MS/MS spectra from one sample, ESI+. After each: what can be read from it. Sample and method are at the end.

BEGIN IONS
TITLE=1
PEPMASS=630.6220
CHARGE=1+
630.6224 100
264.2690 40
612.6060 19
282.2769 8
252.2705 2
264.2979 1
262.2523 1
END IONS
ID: Lipid: Cer 18:1;O2/24:1 (C42H81NO3, [M+H-H2O]+). Eluted at 7.9 min.
Peaks: 252.2705 = C17H34N+; 264.2690 = C18H34N+; 612.6060 = C42H78NO+ loss of H2O; 630.6224 = C42H80NO2+ precursor

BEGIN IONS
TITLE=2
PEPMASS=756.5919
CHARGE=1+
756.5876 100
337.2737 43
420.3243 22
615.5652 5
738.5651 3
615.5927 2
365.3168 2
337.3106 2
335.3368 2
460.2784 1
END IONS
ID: Ion C43H83NO7P+, likely [M+H]+ of C43H82NO7P; structure open. Class: Glycerophospholipids. (p = 0.97). Eluted at 7.8 min.
Peaks: 337.2737 = C21H37O3+; 337.3106 = C22H41O2+; 365.3168 = C20H46O3P+; 420.3243 = C22H47NO4P+; 756.5876 = C43H83NO7P+ precursor

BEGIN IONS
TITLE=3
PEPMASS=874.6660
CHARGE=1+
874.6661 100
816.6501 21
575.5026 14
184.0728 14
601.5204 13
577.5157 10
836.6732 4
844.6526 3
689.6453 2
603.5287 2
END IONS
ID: ether phosphatidylcholine; PC O-44:7; C52H92NO7P; [M+H]+. Eluted at 7.7 min.
Peaks: 184.0728 = C5H15NO4P+; 575.5026 = C37H67O4+; 601.5204 = C39H69O4+; 689.6453 = C45H85O4+; 874.6661 = C52H93NO7P+ precursor

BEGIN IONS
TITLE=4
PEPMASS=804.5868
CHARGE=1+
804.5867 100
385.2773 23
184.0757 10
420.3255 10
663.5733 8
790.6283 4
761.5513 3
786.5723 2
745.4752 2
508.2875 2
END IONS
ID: Composition C47H83NO7P+; not identified further. Class: Glycerophospholipids. (p = 0.95). Eluted at 7.7 min.
Peaks: 184.0757 = C12H10NO+; 385.2773 = C28H35N+•; 663.5733 = C45H75O3+; 761.5513 = C45H78O7P+ loss of C2H5N; 804.5867 = C47H83NO7P+ precursor

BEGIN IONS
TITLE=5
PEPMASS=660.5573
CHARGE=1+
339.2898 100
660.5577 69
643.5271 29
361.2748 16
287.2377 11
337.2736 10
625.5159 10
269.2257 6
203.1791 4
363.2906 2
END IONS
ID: DG 18:1_20:4, C41H70O5, [M+NH4]+; diacylglycerol by its class-specific fragments. Eluted at 7.6 min.
Peaks: 203.1791 = C15H23+; 269.2257 = C20H29+; 287.2377 = C20H31O+; 337.2736 = C21H37O3+; 339.2898 = C21H39O3+; 361.2748 = C23H37O3+; 643.5271 = C41H71O5+ loss of NH3; 660.5577 = C41H74NO5+ precursor

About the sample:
Species named by the depositors: Homo sapiens/Rattus norvegicus
This injection: method: QTOF positive mode
Project: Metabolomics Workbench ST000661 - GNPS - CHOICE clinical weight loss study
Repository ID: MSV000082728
